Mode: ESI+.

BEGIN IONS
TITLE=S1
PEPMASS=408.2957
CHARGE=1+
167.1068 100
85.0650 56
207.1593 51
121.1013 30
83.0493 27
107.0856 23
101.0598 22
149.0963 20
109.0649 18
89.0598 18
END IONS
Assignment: Fragments: 167.1068 C10H15O2+, 85.0650 C5H9O+. C20H42NO7+; most likely C20H38O7 as [M+NH4]+. No structure assigned. Estimated probability 0.98. Retention time: 7.7 min.

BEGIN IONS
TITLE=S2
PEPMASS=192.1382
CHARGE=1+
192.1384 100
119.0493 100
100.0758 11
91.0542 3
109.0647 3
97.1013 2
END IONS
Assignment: Assigned ions: 119.0493 C8H7O+, 100.0758 C5H10NO+. Best structure, with high confidence: DEET, CCN(CC)C(=O)c1cccc(C)c1 (C12H17NO, [M+H]+). Class: Benzene and substituted derivatives. Estimated probability 0.93. Retention time: 7.7 min.
Ranked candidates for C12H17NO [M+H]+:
  DEET, CCN(CC)C(=O)c1cccc(C)c1 93%
  not listed 7%

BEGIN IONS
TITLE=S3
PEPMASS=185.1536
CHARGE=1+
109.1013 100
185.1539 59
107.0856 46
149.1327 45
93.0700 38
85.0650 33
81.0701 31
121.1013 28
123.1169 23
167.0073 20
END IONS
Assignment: Fragments: 109.1013 C8H13+, 107.0856 C8H11+. C11H21O2+; most likely C11H20O2 as [M+H]+. No structure assigned. Estimated probability 0.88. Retention time: 7.7 min.

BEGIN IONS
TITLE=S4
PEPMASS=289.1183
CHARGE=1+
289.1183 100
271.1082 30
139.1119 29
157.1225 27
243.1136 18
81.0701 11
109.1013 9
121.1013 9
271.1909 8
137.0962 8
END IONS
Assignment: C15H17N2O4+; most likely C15H16N2O4 as [M+H]+. No structure assigned. Estimated probability 0.96. Retention time: 7.7 min.
Ranked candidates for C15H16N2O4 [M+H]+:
  Apaziquone, Cn1c(C=CCO)c(CO)c2c1C(=O)C=C(N1CC1)C2=O 10%
  not listed 90%

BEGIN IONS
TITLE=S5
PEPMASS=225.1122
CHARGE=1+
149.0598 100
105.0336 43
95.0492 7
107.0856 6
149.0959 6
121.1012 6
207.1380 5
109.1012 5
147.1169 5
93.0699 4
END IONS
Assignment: Fragment formulas: 149.0598 C9H9O2+, 105.0336 C7H5O+. C12H17O4+; most likely C12H16O4 as [M+H]+. No structure assigned. Estimated probability 0.95. Retention time: 7.7 min.
Ranked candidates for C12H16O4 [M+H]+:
  2-(2-methoxyethoxy)ethyl benzoate, COCCOCCOC(=O)c1ccccc1 48%
  not listed 52%

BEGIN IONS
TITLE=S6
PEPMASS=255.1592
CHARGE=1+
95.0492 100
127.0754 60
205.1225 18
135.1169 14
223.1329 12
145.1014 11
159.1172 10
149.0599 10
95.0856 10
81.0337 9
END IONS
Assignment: Fragment formulas: 205.1225 C13H17O2+, 127.0754 C7H11O2+, 95.0492 C6H7O+. Composition C14H23O4+; not identified further. Estimated probability 1.00. Retention time: 7.7 min.

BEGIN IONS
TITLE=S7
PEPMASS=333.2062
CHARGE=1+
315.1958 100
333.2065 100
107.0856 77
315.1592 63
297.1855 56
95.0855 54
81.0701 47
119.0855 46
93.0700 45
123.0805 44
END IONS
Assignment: Main product ions: 315.1958 C20H27O3+, 297.1855 C20H25O2+, 119.0855 C9H11+, 107.0856 C8H11+, 95.0855 C7H11+, 81.0701 C6H9+. Composition C20H29O4+; not identified further. Estimated probability 1.00. Retention time: 7.8 min.

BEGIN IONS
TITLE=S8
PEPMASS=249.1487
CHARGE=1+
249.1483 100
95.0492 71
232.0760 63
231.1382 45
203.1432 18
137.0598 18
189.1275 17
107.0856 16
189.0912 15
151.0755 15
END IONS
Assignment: Fragments: 231.1382 C15H19O2+, 203.1432 C14H19O+, 189.1275 C13H17O+, 137.0598 C8H9O2+, 107.0856 C8H11+, 95.0492 C6H7O+. Composition C15H21O3+; not identified further. Estimated probability 1.00. Retention time: 7.8 min.

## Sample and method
Source given for the study: environmental samples
MS platform: Q Exactive
Preparation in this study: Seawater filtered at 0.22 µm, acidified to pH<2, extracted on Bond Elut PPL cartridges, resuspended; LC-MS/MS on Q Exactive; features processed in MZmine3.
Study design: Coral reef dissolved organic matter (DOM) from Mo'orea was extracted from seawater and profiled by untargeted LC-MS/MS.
Setting: coral reef, Mo'orea
Method: Q Exactive LC-MS/MS, PPL extract
Material: seawater DOM (PPL extract)
Study: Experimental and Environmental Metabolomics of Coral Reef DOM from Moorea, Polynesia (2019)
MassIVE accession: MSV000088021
